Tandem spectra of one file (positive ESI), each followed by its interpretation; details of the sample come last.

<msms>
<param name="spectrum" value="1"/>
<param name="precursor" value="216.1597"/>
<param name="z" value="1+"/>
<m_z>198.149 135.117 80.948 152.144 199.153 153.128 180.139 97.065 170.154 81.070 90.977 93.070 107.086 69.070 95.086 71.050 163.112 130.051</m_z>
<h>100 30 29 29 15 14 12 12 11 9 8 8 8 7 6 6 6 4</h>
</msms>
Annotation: Ion C11H22NO3+, likely [M+H]+ of C11H21NO3; structure open. (p = 0.87). RT 4.1 min.
Fragment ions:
- 69.070 = C5H9+
- 71.050 = C4H7O+
- 81.070 = C6H9+
- 93.070 = C7H9+
- 95.086 = C7H11+
- 97.065 = C6H9O+
- 107.086 = C8H11+
- 130.051 = C5H8NO3+ (C6H14 lost)
- 135.117 = C10H15+ (CH7NO3 lost)
- 152.144 = C10H18N+ (CH2O2 + H2O lost)
- 153.128 = C10H17O+ (CH5NO2 lost)
- 163.112 = C11H15O+ (2 H2O + NH3 lost)
- 170.154 = C10H20NO+ (CH2O2 lost)
- 180.139 = C11H18NO+ (2 H2O lost)
- 198.149 = C11H20NO2+ (H2O lost)
Ranked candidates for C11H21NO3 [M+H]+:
- 11-amino-11-oxoundecanoic acid, NC(=O)CCCCCCCCCC(=O)O (in silico), p=17%
- other, p=83%

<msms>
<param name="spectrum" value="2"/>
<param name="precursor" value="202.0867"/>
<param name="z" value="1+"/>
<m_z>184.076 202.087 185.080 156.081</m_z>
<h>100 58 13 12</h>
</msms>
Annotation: Best formula C12H11NO2 as [M+H]+; not identified further. RT 2.7 min.
Fragment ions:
- 156.081 = C11H10N+ (CH2O2 lost)
- 184.076 = C12H10NO+ (H2O lost)
- 202.087 = C12H12NO2+ precursor

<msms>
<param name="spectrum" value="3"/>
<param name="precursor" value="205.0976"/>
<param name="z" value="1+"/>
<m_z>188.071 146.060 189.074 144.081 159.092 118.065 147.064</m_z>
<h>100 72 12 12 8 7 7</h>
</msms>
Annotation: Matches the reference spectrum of Tryptophan. Formula C11H12N2O2, ion [M+H]+, structure NC(Cc1c[nH]c2ccccc12)C(=O)O. The isomer O=C(O)CNCc1c[nH]c2ccccc12 fits about as well. RT 2.7 min.
Fragment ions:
- 118.065 = C8H8N+ (C3H5NO2 lost)
- 144.081 = C10H10N+ (CH3NO2 lost)
- 146.060 = C9H8NO+ (C2H5NO lost)
- 159.092 = C10H11N2+ (CH2O2 lost)
- 188.071 = C11H10NO2+ (NH3 lost)

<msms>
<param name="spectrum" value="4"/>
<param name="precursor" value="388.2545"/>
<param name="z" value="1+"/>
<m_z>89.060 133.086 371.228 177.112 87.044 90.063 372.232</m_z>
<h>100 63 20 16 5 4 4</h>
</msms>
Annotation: Octaethylene glycol, OCCOCCOCCOCCOCCOCCOCCOCCO; C16H34O9, [M+NH4]+. No standard was run. Likely class: Organooxygen compounds. (p = 0.90). RT 3.2 min.
Fragment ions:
- 87.044 = C4H7O2+
- 89.060 = C4H9O2+
- 133.086 = C6H13O3+
- 177.112 = C8H17O4+
- 371.228 = C16H35O9+ (NH3 lost)
Ranked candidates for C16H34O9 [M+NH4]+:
- Octaethylene glycol, OCCOCCOCCOCCOCCOCCOCCOCCO, p=90%
- other, p=10%

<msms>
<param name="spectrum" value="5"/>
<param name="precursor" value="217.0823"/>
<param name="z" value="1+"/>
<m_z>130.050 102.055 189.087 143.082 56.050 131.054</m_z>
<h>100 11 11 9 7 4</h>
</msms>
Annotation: The ion is C8H13N2O5+. Likely class: Carboxylic acids and derivatives. (p = 0.98). RT 2.3 min.
Fragment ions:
- 56.050 = C3H6N+
- 102.055 = C4H8NO2+
- 130.050 = C5H8NO3+ (C3H5NO2 lost)
- 143.082 = C6H11N2O2+ (C2H2O3 lost)
- 189.087 = C7H13N2O4+ (CO lost)

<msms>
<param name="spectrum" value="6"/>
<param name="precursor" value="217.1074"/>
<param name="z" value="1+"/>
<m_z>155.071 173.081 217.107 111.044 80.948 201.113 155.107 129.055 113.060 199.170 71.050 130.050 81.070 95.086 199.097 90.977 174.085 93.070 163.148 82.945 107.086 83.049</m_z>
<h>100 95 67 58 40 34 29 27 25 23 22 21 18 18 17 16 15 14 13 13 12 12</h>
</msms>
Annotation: Ion formula probably C10H17O5+. (p = 0.65). RT 3.8 min.
Fragment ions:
- 71.050 = C4H7O+
- 81.070 = C6H9+
- 83.049 = C5H7O+
- 93.070 = C7H9+
- 95.086 = C7H11+
- 107.086 = C8H11+
- 111.044 = C6H7O2+
- 113.060 = C6H9O2+
- 129.055 = C6H9O3+ (C4H8O2 lost)
- 155.071 = C8H11O3+ (C2H6O2 lost)
- 155.107 = C9H15O2+ (CH2O3 lost)
- 173.081 = C8H13O4+ (C2H4O lost)
- 199.097 = C10H15O4+ (H2O lost)
- 217.107 = C10H17O5+ precursor
Ranked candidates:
- Lactone G (AA-DEG), O=C1CCCCC(=O)OCCOCCO1 as [M+H]+, p=10%
- bis(2-hydroxyethyl) hexanedioate, O=C(CCCCC(=O)OCCO)OCCO as [M+H-H2O]+, p=4%
- other, p=86%

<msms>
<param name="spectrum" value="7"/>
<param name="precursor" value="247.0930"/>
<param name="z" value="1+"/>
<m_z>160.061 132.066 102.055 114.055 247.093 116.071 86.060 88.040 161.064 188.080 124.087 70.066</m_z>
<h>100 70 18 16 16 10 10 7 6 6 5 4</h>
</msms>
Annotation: The ion is C9H15N2O6+. (p = 1.00). RT 2.4 min.
Fragment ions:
- 70.066 = C4H8N+
- 86.060 = C4H8NO+
- 88.040 = C3H6NO2+
- 102.055 = C4H8NO2+
- 114.055 = C5H8NO2+
- 116.071 = C5H10NO2+
- 132.066 = C5H10NO3+
- 160.061 = C6H10NO4+ (C3H5NO2 lost)
- 247.093 = C9H15N2O6+ precursor
Ranked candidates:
- O=C(O)CN(CO)CCN(CC(=O)O)CC(=O)O as [M+H-H2O]+, p=17%
- C=[N+](CCN(CC(=O)O)CC(=O)O)CC(=O)O as [M]+, p=6%
- other, p=77%

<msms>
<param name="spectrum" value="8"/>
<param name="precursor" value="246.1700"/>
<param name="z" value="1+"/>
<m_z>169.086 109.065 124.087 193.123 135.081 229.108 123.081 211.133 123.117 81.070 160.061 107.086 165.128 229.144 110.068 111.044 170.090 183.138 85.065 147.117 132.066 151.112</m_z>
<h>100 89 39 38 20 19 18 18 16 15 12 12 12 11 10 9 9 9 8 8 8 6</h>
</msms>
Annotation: Ion C12H24NO4+, likely [M+NH4]+ of C12H20O4; structure open. (p = 0.95). RT 4.0 min.
Fragment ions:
- 81.070 = C6H9+
- 85.065 = C5H9O+
- 107.086 = C8H11+
- 109.065 = C7H9O+
- 111.044 = C6H7O2+
- 123.081 = C8H11O+
- 123.117 = C9H15+
- 135.081 = C9H11O+
- 147.117 = C11H15+ (CH9NO4 lost)
- 151.112 = C10H15O+ (C2H9NO3 lost)
- 160.061 = C6H10NO4+ (C6H14 lost)
- 165.128 = C11H17O+ (CH7NO3 lost)
- 169.086 = C9H13O3+ (C3H11NO lost)
- 183.138 = C11H19O2+ (CH5NO2 lost)
- 193.123 = C12H17O2+ (2 H2O + NH3 lost)
- 211.133 = C12H19O3+ (H2O + NH3 lost)
- 229.144 = C12H21O4+ (NH3 lost)

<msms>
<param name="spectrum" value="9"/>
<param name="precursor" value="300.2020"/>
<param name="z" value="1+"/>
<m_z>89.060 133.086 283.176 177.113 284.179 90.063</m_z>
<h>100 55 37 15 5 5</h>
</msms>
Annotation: Hexaethylene glycol, OCCOCCOCCOCCOCCOCCO; C12H26O7, [M+NH4]+. No standard was run. (p = 0.94). RT 2.9 min.
Fragment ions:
- 89.060 = C4H9O2+
- 133.086 = C6H13O3+
- 283.176 = C12H27O7+ (NH3 lost)
Ranked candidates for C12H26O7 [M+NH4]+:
- Hexaethylene glycol, OCCOCCOCCOCCOCCOCCO, p=94%
- other, p=6%

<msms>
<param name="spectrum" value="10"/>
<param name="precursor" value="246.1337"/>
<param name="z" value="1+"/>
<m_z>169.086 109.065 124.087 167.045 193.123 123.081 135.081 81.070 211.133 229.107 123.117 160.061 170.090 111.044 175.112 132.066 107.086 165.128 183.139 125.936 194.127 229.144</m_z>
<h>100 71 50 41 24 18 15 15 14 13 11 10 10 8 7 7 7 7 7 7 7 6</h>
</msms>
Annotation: Ion C11H20NO5+, likely [M+NH4]+ of C11H16O5; structure open. (p = 0.94). RT 4.1 min.
Fragment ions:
- 81.070 = C6H9+
- 107.086 = C8H11+
- 109.065 = C7H9O+
- 111.044 = C6H7O2+
- 123.081 = C8H11O+
- 123.117 = C9H15+
- 135.081 = C9H11O+
- 160.061 = C6H10NO4+ (C5H10O lost)
- 169.086 = C9H13O3+ (C2H7NO2 lost)
- 229.107 = C11H17O5+ (NH3 lost)

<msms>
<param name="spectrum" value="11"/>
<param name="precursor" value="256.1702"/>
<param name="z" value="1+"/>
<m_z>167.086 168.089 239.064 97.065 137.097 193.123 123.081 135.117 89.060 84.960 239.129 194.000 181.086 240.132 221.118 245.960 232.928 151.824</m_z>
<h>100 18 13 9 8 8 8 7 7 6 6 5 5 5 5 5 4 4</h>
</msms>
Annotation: The ion is C17H22NO+. Likely class: Benzene and substituted derivatives. (p = 0.97). RT 4.3 min.
Fragment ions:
- 97.065 = C6H9O+
- 123.081 = C8H11O+
- 135.117 = C10H15+
- 137.097 = C9H13O+
- 167.086 = C13H11+ (C4H11NO lost)

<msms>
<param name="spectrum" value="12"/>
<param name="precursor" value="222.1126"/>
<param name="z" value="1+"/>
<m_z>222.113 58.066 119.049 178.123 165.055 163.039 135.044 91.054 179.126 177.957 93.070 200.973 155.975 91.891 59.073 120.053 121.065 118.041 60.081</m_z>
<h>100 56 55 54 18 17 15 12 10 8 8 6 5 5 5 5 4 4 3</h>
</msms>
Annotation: The ion is C12H16NO3+. (p = 1.00). RT 2.2 min.
Fragment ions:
- 58.066 = C3H8N+
- 60.081 = C3H10N+
- 91.054 = C7H7+
- 93.070 = C7H9+
- 119.049 = C8H7O+
- 121.065 = C8H9O+
- 135.044 = C8H7O2+ (C4H9NO lost)
- 163.039 = C9H7O3+ (C3H9N lost)
- 165.055 = C9H9O3+ (C3H7N lost)
- 178.123 = C11H16NO+ (CO2 lost)
- 222.113 = C12H16NO3+ precursor

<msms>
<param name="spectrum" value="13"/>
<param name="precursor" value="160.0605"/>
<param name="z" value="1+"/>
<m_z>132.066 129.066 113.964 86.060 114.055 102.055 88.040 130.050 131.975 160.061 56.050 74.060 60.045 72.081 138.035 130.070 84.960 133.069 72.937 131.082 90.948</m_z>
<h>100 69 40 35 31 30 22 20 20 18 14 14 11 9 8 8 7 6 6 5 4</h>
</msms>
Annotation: The ion is C6H10NO4+. Possibly formed in the source. (p = 0.98). RT 2.6 min.
Fragment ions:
- 56.050 = C3H6N+
- 60.045 = C2H6NO+
- 72.081 = C4H10N+ (C2O4 lost)
- 74.060 = C3H8NO+ (C3H2O3 lost)
- 86.060 = C4H8NO+ (C2H2O3 lost)
- 88.040 = C3H6NO2+ (C3H4O2 lost)
- 102.055 = C4H8NO2+ (C2H2O2 lost)
- 114.055 = C5H8NO2+ (CH2O2 lost)
- 130.050 = C5H8NO3+ (CH2O lost)
- 132.066 = C5H10NO3+ (CO lost)
- 160.061 = C6H10NO4+ precursor

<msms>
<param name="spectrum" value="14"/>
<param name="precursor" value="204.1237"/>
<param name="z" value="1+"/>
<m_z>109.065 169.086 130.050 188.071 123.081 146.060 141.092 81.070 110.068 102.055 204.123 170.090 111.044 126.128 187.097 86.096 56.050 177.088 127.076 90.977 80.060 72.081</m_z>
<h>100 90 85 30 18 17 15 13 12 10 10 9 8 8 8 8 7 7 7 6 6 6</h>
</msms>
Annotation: The ion is C9H18NO4+. (p = 0.98). RT 3.2 min.
Fragment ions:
- 56.050 = C3H6N+
- 72.081 = C4H10N+
- 81.070 = C6H9+
- 86.096 = C5H12N+
- 102.055 = C4H8NO2+
- 109.065 = C7H9O+ (C2H9NO3 lost)
- 111.044 = C6H7O2+ (C3H11NO2 lost)
- 123.081 = C8H11O+ (CH7NO3 lost)
- 126.128 = C8H16N+ (CH2O4 lost)
- 127.076 = C7H11O2+ (C2H7NO2 lost)
- 130.050 = C5H8NO3+ (C4H10O lost)
- 141.092 = C8H13O2+ (CH5NO2 lost)
- 169.086 = C9H13O3+ (H2O + NH3 lost)
- 187.097 = C9H15O4+ (NH3 lost)
- 204.123 = C9H18NO4+ precursor

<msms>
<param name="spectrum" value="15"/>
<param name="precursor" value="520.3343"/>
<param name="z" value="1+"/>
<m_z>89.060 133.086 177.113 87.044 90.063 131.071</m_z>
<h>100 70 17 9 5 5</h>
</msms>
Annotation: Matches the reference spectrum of undecaethylene glycol. Formula C22H46O12, ion [M+NH4]+, structure OCCOCCOCCOCCOCCOCCOCCOCCOCCOCCOCCO. RT 3.4 min.
Fragment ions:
- 87.044 = C4H7O2+
- 89.060 = C4H9O2+
- 131.071 = C6H11O3+
- 133.086 = C6H13O3+
- 177.113 = C8H17O4+

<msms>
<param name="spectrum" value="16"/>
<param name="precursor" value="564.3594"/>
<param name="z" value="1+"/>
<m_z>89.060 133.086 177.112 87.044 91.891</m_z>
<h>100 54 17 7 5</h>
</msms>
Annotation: Formula C24H50O13, ion [M+NH4]+. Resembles dodecaethylene glycol (C(O)COCCOCCOCCOCCOCCOCCOCCOCCOCCOCCOCCO) but not peak for peak; possibly an isomer. RT 3.5 min.
Fragment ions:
- 87.044 = C4H7O2+
- 89.060 = C4H9O2+
- 133.086 = C6H13O3+
- 177.112 = C8H17O4+

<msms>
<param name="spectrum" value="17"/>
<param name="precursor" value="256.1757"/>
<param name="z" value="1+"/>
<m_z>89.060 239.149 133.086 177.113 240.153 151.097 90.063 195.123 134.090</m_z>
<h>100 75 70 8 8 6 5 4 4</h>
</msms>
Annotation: pentaethylene glycol, OCCOCCOCCOCCOCCO; C10H22O6, [M+NH4]+. No standard was run. (p = 0.91). RT 2.7 min.
Fragment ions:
- 89.060 = C4H9O2+
- 133.086 = C6H13O3+
- 151.097 = C6H15O4+
- 177.113 = C8H17O4+ (C2H9NO2 lost)
- 195.123 = C8H19O5+ (C2H7NO lost)
- 239.149 = C10H23O6+ (NH3 lost)
Ranked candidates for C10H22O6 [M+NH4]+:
- pentaethylene glycol, OCCOCCOCCOCCOCCO, p=91%
- other, p=9%

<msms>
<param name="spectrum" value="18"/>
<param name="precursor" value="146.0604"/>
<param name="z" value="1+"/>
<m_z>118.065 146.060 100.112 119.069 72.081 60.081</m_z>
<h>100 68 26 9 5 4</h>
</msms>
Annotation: The ion is C9H8NO+. Likely class: Indoles and derivatives. Possibly formed in the source. (p = 1.00). RT 2.7 min.
Fragment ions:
- 118.065 = C8H8N+ (CO lost)
- 146.060 = C9H8NO+ precursor

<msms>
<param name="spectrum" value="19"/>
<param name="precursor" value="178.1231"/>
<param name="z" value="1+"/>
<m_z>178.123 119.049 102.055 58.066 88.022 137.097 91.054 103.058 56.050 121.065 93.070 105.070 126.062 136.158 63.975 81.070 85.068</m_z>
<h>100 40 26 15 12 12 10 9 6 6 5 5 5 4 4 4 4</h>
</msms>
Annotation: The ion is C11H16NO+. (p = 0.99). RT 4.2 min.
Fragment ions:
- 56.050 = C3H6N+
- 58.066 = C3H8N+
- 81.070 = C6H9+ (C5H7NO lost)
- 91.054 = C7H7+ (C4H9NO lost)
- 93.070 = C7H9+ (C4H7NO lost)
- 105.070 = C8H9+ (C3H7NO lost)
- 119.049 = C8H7O+ (C3H9N lost)
- 121.065 = C8H9O+ (C3H7N lost)
- 137.097 = C9H13O+ (C2H3N lost)
- 178.123 = C11H16NO+ precursor
Ranked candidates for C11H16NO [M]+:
- (2-formylphenyl)methyl-trimethylazanium, C[N+](C)(C)Cc1ccccc1C=O, p=8%
- [(E)-2-(4-hydroxyphenyl)ethenyl]-trimethylazanium, C[N+](C)(C)C=Cc1ccc(O)cc1, p=5%
- other, p=87%

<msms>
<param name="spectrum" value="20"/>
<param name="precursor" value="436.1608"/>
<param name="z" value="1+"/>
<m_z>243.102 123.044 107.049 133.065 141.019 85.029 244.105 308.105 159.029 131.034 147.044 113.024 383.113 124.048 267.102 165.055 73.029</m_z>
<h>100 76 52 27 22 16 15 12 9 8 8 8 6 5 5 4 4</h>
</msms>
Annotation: Ion C21H26NO9+, likely [M+NH4]+ of C21H22O9; structure open. (p = 0.99). RT 3.9 min.
Fragment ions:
- 73.029 = C3H5O2+
- 85.029 = C4H5O2+
- 107.049 = C7H7O+
- 113.024 = C5H5O3+
- 123.044 = C7H7O2+
- 131.034 = C5H7O4+
- 133.065 = C9H9O+
- 141.019 = C6H5O4+
- 147.044 = C9H7O2+
- 159.029 = C6H7O5+
- 165.055 = C9H9O3+
- 243.102 = C15H15O3+
- 267.102 = C17H15O3+
- 308.105 = C19H16O4+•
- 383.113 = C21H19O7+ (2 H2O + NH3 lost)
Ranked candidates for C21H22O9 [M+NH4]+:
- Equol 7-O-glucuronide, O=C(O)C1OC(Oc2ccc3c(c2)OCC(c2ccc(O)cc2)C3)C(O)C(O)C1O, p=27%
- Equol 4'-O-glucuronide, O=C(O)C1OC(Oc2ccc(C3COc4cc(O)ccc4C3)cc2)C(O)C(O)C1O, p=9%
- other, p=64%

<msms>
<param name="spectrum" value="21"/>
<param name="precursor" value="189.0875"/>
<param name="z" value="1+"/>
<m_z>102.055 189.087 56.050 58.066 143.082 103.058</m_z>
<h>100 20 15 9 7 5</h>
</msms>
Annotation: The ion is C7H13N2O4+. Possibly formed in the source. (p = 1.00). RT 2.3 min.
Fragment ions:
- 56.050 = C3H6N+
- 58.066 = C3H8N+
- 102.055 = C4H8NO2+ (C3H5NO2 lost)
- 143.082 = C6H11N2O2+ (CH2O2 lost)
- 189.087 = C7H13N2O4+ precursor

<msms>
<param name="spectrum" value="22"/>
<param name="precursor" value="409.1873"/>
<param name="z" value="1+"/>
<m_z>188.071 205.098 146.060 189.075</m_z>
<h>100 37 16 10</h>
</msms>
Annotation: The ion is C22H25N4O4+. (p = 0.99). RT 2.7 min.
Fragment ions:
- 146.060 = C9H8NO+
- 188.071 = C11H10NO2+
- 205.098 = C11H13N2O2+
Ranked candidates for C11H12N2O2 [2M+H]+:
- Tryptophan, NC(Cc1c[nH]c2ccccc12)C(=O)O, p=30%
- other, p=70%

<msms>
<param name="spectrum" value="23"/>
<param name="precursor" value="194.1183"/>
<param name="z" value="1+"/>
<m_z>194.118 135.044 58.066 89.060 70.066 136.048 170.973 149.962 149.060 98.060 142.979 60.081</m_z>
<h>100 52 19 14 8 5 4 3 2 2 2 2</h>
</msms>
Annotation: The ion is C11H16NO2+. (p = 0.99). RT 2.6 min.
Fragment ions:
- 58.066 = C3H8N+
- 60.081 = C3H10N+
- 70.066 = C4H8N+
- 98.060 = C5H8NO+ (C6H8O lost)
- 135.044 = C8H7O2+ (C3H9N lost)
- 149.060 = C9H9O2+ (C2H7N lost)
- 194.118 = C11H16NO2+ precursor
Ranked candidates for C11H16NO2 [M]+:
- (4-carboxyphenyl)methyl-trimethylazanium, C[N+](C)(C)Cc1ccc(C(=O)O)cc1, p=15%
- C[N+](C)(C)CC(=O)c1ccc(O)cc1 (in silico), p=7%
- other, p=78%

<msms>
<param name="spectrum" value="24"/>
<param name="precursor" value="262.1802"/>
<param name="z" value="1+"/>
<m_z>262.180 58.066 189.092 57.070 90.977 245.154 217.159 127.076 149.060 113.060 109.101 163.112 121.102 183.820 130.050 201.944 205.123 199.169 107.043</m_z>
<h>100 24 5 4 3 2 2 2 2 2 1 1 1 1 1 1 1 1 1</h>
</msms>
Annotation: The ion is C16H24NO2+. (p = 0.99). RT 3.9 min.
Fragment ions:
- 57.070 = C4H9+
- 58.066 = C3H8N+
- 109.101 = C8H13+
- 113.060 = C6H9O2+
- 121.102 = C9H13+
- 127.076 = C7H11O2+
- 149.060 = C9H9O2+
- 163.112 = C11H15O+ (C5H9NO lost)
- 189.092 = C12H13O2+ (C4H11N lost)
- 205.123 = C13H17O2+ (C3H7N lost)
- 217.159 = C15H21O+ (CH3NO lost)
- 245.154 = C16H21O2+ (NH3 lost)
- 262.180 = C16H24NO2+ precursor

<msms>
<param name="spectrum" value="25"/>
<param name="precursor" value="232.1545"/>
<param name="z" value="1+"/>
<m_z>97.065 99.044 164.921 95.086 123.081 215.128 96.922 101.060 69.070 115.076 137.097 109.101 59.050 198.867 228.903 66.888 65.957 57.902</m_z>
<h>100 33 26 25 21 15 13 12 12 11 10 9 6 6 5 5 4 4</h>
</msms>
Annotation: The ion is C11H22NO4+. (p = 1.00). RT 4.3 min.
Fragment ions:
- 59.050 = C3H7O+
- 69.070 = C5H9+
- 95.086 = C7H11+
- 97.065 = C6H9O+
- 99.044 = C5H7O2+
- 101.060 = C5H9O2+
- 109.101 = C8H13+
- 115.076 = C6H11O2+
- 123.081 = C8H11O+
- 137.097 = C9H13O+ (C2H9NO3 lost)
- 215.128 = C11H19O4+ (NH3 lost)

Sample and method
Organism or sample type: Rattus norvegicus
Mass spectrometer: Q Exactive
Run details: sex: female
Data set: Nicotine Feeding Response Metabolomics
Repository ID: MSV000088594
